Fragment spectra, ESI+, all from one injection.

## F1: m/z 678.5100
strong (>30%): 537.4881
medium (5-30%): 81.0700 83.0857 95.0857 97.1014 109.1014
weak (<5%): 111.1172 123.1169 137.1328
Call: Fragments are those of a phosphatidylethanolamine. Mass fits PE 31:0, C36H72NO8P, as [M+H]+. Observed at 6.0 min.
Fragment ions: 81.0700 C6H9+; 83.0857 C6H11+; 95.0857 C7H11+; 97.1014 C7H13+; 109.1014 C8H13+; 123.1169 C9H15+; 537.4881 C34H65O4+

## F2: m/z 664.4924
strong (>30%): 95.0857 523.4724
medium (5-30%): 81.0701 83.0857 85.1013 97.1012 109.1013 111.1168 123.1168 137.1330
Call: PE 30:0, C35H70NO8P, [M+H]+; phosphatidylethanolamine by its class-specific fragments. Only the total of carbons and double bonds is known. Observed at 6.1 min.
Fragment ions: 81.0701 C6H9+; 83.0857 C6H11+; 85.1013 C6H13+; 95.0857 C7H11+; 97.1012 C7H13+; 109.1013 C8H13+; 111.1168 C8H15+; 123.1168 C9H15+; 137.1330 C10H17+; 523.4724 C33H63O4+

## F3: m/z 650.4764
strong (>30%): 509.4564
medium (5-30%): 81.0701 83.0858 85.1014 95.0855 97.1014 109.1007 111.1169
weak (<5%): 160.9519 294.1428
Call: Level 3: PE 29:0 | C34H68NO8P | [M+H]+. Sum composition; the individual chains are not resolved. Observed at 6.2 min.
Fragment ions: 81.0701 C6H9+; 83.0858 C6H11+; 85.1014 C6H13+; 95.0855 C7H11+; 97.1014 C7H13+; 109.1007 C8H13+; 111.1169 C8H15+; 509.4564 C32H61O4+

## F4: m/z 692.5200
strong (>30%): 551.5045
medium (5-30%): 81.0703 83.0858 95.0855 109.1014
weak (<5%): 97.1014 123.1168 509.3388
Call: Level 3: PE 32:0 | C37H74NO8P | [M+H]+. Only the total of carbons and double bonds is known. Observed at 5.9 min.
Fragment ions: 81.0703 C6H9+; 83.0858 C6H11+; 95.0855 C7H11+; 97.1014 C7H13+; 109.1014 C8H13+; 551.5045 C35H67O4+

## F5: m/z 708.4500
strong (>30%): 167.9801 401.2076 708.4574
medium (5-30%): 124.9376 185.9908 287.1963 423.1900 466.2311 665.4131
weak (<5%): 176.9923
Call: Unknown. Observed at 6.1 min.

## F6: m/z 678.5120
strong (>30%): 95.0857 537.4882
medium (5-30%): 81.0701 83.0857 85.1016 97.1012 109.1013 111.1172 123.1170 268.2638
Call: The ion is C36H73NO8P+. Observed at 5.9 min.
Fragment ions: 81.0701 C6H9+; 83.0857 C6H11+; 85.1016 C6H13+; 95.0857 C7H11+; 97.1012 C7H13+; 109.1013 C8H13+; 111.1172 C8H15+; 123.1170 C9H15+; 268.2638 C17H34NO+; 537.4882 C34H65O4+

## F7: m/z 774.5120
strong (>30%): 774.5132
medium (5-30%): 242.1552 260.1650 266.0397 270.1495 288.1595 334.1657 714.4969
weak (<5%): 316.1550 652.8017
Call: Not annotated. Observed at 6.0 min.

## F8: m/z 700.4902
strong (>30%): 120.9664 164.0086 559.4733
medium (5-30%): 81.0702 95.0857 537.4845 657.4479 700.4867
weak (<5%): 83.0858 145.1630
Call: Likely formula C36H72NO8P ([M+Na]+, ion C36H72NNaO8P+). Observed at 5.9 min.
Fragment ions: 81.0702 C6H9+; 95.0857 C7H11+; 164.0086 C2H8NNaO4P+; 537.4845 C32H66NaO4+; 657.4479 C34H67NaO8P+ (C2H5N lost); 700.4867 precursor

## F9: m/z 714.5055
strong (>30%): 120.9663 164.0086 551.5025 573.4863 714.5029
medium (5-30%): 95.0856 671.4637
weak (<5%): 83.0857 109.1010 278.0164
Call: Lipid PE 32:0 (C37H74NO8P, [M+Na]+), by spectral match. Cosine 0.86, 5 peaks. Observed at 6.1 min.
Fragment ions: 164.0086 C2H8NNaO4P+; 573.4863 C35H66NaO4+; 671.4637 C35H69NaO8P+ (C2H5N lost); 714.5029 precursor

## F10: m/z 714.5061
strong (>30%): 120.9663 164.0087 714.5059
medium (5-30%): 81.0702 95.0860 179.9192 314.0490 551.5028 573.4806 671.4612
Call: C37H74NO8P, seen as [M+Na]+: PE 32:0. Only the total of carbons and double bonds is known. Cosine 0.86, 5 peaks. Observed at 6.0 min.
Fragment ions: 164.0087 C2H8NNaO4P+; 671.4612 C35H69NaO8P+ (C2H5N lost); 714.5059 precursor

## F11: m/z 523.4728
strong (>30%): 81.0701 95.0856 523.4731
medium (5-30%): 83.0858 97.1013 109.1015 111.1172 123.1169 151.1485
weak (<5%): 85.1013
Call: Best ion formula, uncertain: C33H63O4+. Observed at 6.2 min.
Fragment ions: 81.0701 C6H9+; 83.0858 C6H11+; 85.1013 C6H13+; 95.0856 C7H11+; 97.1013 C7H13+; 109.1015 C8H13+; 111.1172 C8H15+; 123.1169 C9H15+; 151.1485 C11H19+; 523.4731 precursor

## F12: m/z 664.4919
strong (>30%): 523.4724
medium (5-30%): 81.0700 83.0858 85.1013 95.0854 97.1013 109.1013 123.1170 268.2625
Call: Lipid: PE 30:0 (C35H70NO8P, [M+H]+). Only the total of carbons and double bonds is known. Observed at 6.3 min.
Fragment ions: 81.0700 C6H9+; 83.0858 C6H11+; 85.1013 C6H13+; 95.0854 C7H11+; 97.1013 C7H13+; 109.1013 C8H13+; 123.1170 C9H15+; 268.2625 C17H34NO+; 523.4724 C33H63O4+

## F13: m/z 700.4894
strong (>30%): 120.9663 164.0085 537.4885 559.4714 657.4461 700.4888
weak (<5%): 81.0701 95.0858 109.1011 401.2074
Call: Likely formula C36H72NO8P ([M+Na]+, ion C36H72NNaO8P+). Observed at 6.2 min.
Fragment ions: 81.0701 C6H9+; 95.0858 C7H11+; 164.0085 C2H8NNaO4P+; 559.4714 C34H64NaO4+; 657.4461 C34H67NaO8P+ (C2H5N lost); 700.4888 precursor

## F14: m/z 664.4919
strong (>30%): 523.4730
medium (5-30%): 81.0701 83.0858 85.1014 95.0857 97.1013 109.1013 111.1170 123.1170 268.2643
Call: Level 3: PE 30:0 | C35H70NO8P | [M+H]+. Observed at 6.4 min.
Fragment ions: 81.0701 C6H9+; 83.0858 C6H11+; 85.1014 C6H13+; 95.0857 C7H11+; 97.1013 C7H13+; 109.1013 C8H13+; 111.1170 C8H15+; 123.1170 C9H15+; 268.2643 C17H34NO+; 523.4730 C33H63O4+

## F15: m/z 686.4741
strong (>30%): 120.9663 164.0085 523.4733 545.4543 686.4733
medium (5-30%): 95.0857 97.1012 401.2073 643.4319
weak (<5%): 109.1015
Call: Likely formula C35H70NO8P ([M+Na]+, ion C35H70NNaO8P+). Class: Glycerophospholipids. Observed at 6.3 min.
Fragment ions: 95.0857 C7H11+; 97.1012 C7H13+; 109.1015 C8H13+; 164.0085 C2H8NNaO4P+; 401.2073 C18H35NaO6P+; 523.4733 C33H63O4+; 545.4543 C33H62NaO4+; 643.4319 C33H65NaO8P+ (C2H5N lost); 686.4733 precursor

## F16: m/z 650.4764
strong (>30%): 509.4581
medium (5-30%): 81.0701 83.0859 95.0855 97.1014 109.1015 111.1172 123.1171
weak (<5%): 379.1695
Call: Lipid: PE 29:0 (C34H68NO8P, [M+H]+). Sum composition; the individual chains are not resolved. Observed at 6.0 min.
Fragment ions: 81.0701 C6H9+; 83.0859 C6H11+; 95.0855 C7H11+; 97.1014 C7H13+; 109.1015 C8H13+; 111.1172 C8H15+; 123.1171 C9H15+; 509.4581 C32H61O4+

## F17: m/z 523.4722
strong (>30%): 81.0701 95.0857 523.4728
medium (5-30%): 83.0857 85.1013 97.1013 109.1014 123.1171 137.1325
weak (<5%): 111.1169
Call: Best ion formula, uncertain: C33H63O4+. Observed at 6.1 min.
Fragment ions: 81.0701 C6H9+; 83.0857 C6H11+; 85.1013 C6H13+; 95.0857 C7H11+; 97.1013 C7H13+; 109.1014 C8H13+; 111.1169 C8H15+; 123.1171 C9H15+; 137.1325 C10H17+; 523.4728 precursor

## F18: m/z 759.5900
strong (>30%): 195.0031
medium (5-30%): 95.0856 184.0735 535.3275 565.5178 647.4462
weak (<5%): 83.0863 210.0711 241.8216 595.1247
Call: No annotation. Observed at 6.1 min.

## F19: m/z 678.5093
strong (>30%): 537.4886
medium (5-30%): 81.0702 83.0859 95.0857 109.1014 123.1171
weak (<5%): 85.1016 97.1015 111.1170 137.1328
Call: phosphatidylethanolamine; PE 31:0; C36H72NO8P; [M+H]+. Only the total of carbons and double bonds is known. Observed at 6.0 min.
Fragment ions: 81.0702 C6H9+; 83.0859 C6H11+; 95.0857 C7H11+; 97.1015 C7H13+; 109.1014 C8H13+; 111.1170 C8H15+; 123.1171 C9H15+; 537.4886 C34H65O4+

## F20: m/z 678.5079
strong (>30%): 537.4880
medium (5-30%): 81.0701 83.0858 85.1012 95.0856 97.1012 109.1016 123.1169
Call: PE 31:0, C36H72NO8P, [M+H]+; phosphatidylethanolamine by its class-specific fragments. Observed at 6.3 min.
Fragment ions: 81.0701 C6H9+; 83.0858 C6H11+; 85.1012 C6H13+; 95.0856 C7H11+; 97.1012 C7H13+; 109.1016 C8H13+; 123.1169 C9H15+; 537.4880 C34H65O4+

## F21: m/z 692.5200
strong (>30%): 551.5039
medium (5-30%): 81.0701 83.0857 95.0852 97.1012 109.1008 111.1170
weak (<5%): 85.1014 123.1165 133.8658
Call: Level 3: PE 32:0 | C37H74NO8P | [M+H]+. Observed at 6.2 min.
Fragment ions: 81.0701 C6H9+; 83.0857 C6H11+; 95.0852 C7H11+; 97.1012 C7H13+; 109.1008 C8H13+; 111.1170 C8H15+; 123.1165 C9H15+; 551.5039 C35H67O4+

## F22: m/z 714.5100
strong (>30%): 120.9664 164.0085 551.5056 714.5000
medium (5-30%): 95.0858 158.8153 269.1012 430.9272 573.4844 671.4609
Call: Likely formula C37H74NO8P ([M+Na]+, ion C37H74NNaO8P+). Observed at 6.1 min.
Fragment ions: 95.0858 C7H11+; 164.0085 C2H8NNaO4P+; 551.5056 C35H67O4+; 573.4844 C35H66NaO4+; 671.4609 C35H69NaO8P+ (C2H5N lost); 714.5000 precursor

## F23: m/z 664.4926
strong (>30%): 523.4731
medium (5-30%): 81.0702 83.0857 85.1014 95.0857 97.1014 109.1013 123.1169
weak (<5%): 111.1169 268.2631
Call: [M+H]+ of PE 30:0, C35H70NO8P (rule-based lipid annotation). Sum composition; the individual chains are not resolved. Observed at 6.0 min.
Fragment ions: 81.0702 C6H9+; 83.0857 C6H11+; 85.1014 C6H13+; 95.0857 C7H11+; 97.1014 C7H13+; 109.1013 C8H13+; 111.1169 C8H15+; 123.1169 C9H15+; 268.2631 C17H34NO+; 523.4731 C33H63O4+

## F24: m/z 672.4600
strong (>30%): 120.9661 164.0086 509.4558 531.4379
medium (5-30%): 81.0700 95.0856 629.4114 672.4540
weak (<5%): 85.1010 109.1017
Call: [M+Na]+ of PE 29:0, C34H68NO8P. Observed at 6.1 min.
Fragment ions: 81.0700 C6H9+; 85.1010 C6H13+; 95.0856 C7H11+; 109.1017 C8H13+; 164.0086 C2H8NNaO4P+; 531.4379 C32H60NaO4+; 672.4540 precursor

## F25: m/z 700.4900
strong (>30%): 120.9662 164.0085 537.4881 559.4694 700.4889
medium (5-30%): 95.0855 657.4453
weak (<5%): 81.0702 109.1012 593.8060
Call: Likely formula C36H72NO8P ([M+Na]+, ion C36H72NNaO8P+). Observed at 6.3 min.
Fragment ions: 81.0702 C6H9+; 95.0855 C7H11+; 109.1012 C8H13+; 164.0085 C2H8NNaO4P+; 559.4694 C34H64NaO4+; 657.4453 C34H67NaO8P+ (C2H5N lost); 700.4889 precursor

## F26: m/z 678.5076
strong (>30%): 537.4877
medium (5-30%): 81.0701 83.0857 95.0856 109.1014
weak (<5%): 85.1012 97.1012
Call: Fragments are those of a phosphatidylethanolamine. Mass fits PE 31:0, C36H72NO8P, as [M+H]+. Observed at 6.2 min.
Fragment ions: 81.0701 C6H9+; 83.0857 C6H11+; 85.1012 C6H13+; 95.0856 C7H11+; 109.1014 C8H13+; 537.4877 C34H65O4+

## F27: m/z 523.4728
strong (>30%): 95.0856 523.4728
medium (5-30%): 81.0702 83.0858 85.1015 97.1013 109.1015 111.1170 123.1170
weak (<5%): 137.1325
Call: Best ion formula, uncertain: C33H63O4+. Observed at 6.0 min.
Fragment ions: 81.0702 C6H9+; 83.0858 C6H11+; 85.1015 C6H13+; 95.0856 C7H11+; 97.1013 C7H13+; 109.1015 C8H13+; 111.1170 C8H15+; 123.1170 C9H15+; 137.1325 C10H17+; 523.4728 precursor

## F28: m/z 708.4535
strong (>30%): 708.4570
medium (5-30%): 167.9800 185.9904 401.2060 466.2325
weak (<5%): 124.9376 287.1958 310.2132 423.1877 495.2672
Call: Unassigned. Observed at 5.9 min.

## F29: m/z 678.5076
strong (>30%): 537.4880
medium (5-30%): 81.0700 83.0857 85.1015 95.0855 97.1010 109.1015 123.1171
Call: phosphatidylethanolamine; PE 31:0; C36H72NO8P; [M+H]+. Observed at 6.4 min.
Fragment ions: 81.0700 C6H9+; 83.0857 C6H11+; 85.1015 C6H13+; 95.0855 C7H11+; 97.1010 C7H13+; 109.1015 C8H13+; 123.1171 C9H15+; 537.4880 C34H65O4+

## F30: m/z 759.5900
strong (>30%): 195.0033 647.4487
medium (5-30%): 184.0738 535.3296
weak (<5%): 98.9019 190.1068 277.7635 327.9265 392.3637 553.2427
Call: Unassigned. Observed at 6.0 min.

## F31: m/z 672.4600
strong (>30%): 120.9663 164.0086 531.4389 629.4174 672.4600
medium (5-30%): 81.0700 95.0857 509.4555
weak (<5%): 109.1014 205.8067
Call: [M+Na]+ of PE 29:0, C34H68NO8P. Observed at 6.0 min.
Fragment ions: 81.0700 C6H9+; 95.0857 C7H11+; 164.0086 C2H8NNaO4P+; 531.4389 C32H60NaO4+; 629.4174 C32H63NaO8P+ (C2H5N lost); 672.4600 precursor

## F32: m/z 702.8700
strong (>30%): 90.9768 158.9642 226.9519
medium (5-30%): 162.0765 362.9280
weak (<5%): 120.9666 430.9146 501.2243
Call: Unknown. Observed at 6.3 min.

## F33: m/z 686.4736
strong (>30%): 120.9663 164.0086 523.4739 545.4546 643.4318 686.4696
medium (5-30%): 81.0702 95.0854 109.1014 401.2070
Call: Likely formula C35H70NO8P ([M+Na]+, ion C35H70NNaO8P+). Class: Glycerophospholipids. Observed at 6.0 min.
Fragment ions: 81.0702 C6H9+; 95.0854 C7H11+; 109.1014 C8H13+; 164.0086 C2H8NNaO4P+; 401.2070 C18H35NaO6P+; 523.4739 C33H63O4+; 545.4546 C33H62NaO4+; 643.4318 C33H65NaO8P+ (C2H5N lost); 686.4696 precursor

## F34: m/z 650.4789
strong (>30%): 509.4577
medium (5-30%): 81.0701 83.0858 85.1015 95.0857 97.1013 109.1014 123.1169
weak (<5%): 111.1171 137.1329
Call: Lipid: PE 29:0 (C34H68NO8P, [M+H]+). Observed at 5.9 min.
Fragment ions: 81.0701 C6H9+; 83.0858 C6H11+; 85.1015 C6H13+; 95.0857 C7H11+; 97.1013 C7H13+; 109.1014 C8H13+; 111.1171 C8H15+; 123.1169 C9H15+; 509.4577 C32H61O4+

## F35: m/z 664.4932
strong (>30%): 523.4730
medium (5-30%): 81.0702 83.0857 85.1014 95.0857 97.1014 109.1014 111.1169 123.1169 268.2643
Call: [M+H]+ of PE 30:0, C35H70NO8P (rule-based lipid annotation). Sum composition; the individual chains are not resolved. Observed at 5.9 min.
Fragment ions: 81.0702 C6H9+; 83.0857 C6H11+; 85.1014 C6H13+; 95.0857 C7H11+; 97.1014 C7H13+; 109.1014 C8H13+; 111.1169 C8H15+; 123.1169 C9H15+; 268.2643 C17H34NO+; 523.4730 C33H63O4+

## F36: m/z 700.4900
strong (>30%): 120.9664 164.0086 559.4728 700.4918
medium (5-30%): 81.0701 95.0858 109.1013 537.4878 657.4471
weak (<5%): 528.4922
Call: Likely formula C36H72NO8P ([M+Na]+, ion C36H72NNaO8P+). Observed at 6.4 min.
Fragment ions: 81.0701 C6H9+; 95.0858 C7H11+; 109.1013 C8H13+; 164.0086 C2H8NNaO4P+; 657.4471 C34H67NaO8P+ (C2H5N lost); 700.4918 precursor

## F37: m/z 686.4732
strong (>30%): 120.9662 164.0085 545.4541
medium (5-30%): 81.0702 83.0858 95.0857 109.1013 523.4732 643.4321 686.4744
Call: Likely formula C35H70NO8P ([M+Na]+, ion C35H70NNaO8P+). Class: Glycerophospholipids. Observed at 6.2 min.
Fragment ions: 81.0702 C6H9+; 83.0858 C6H11+; 95.0857 C7H11+; 109.1013 C8H13+; 164.0085 C2H8NNaO4P+; 545.4541 C33H62NaO4+; 643.4321 C33H65NaO8P+ (C2H5N lost); 686.4744 precursor

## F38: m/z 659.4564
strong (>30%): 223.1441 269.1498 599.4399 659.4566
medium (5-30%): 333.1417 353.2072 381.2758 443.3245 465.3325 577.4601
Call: No confident match or formula. Observed at 5.9 min.

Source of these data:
Species: Bacillus subtilis
Instrument: Q Exactive
Preparation in this study: Cultures in LB at 30 C for 18 h; cells quenched in cold methanol, sonicated, dried, resuspended in 50% methanol with 1% formic acid; C18 Kinetex column, Q-Exactive positive DDA, resolution 17,500.
Medium: LB
Title: Bacilus subtilis fungus interaction II
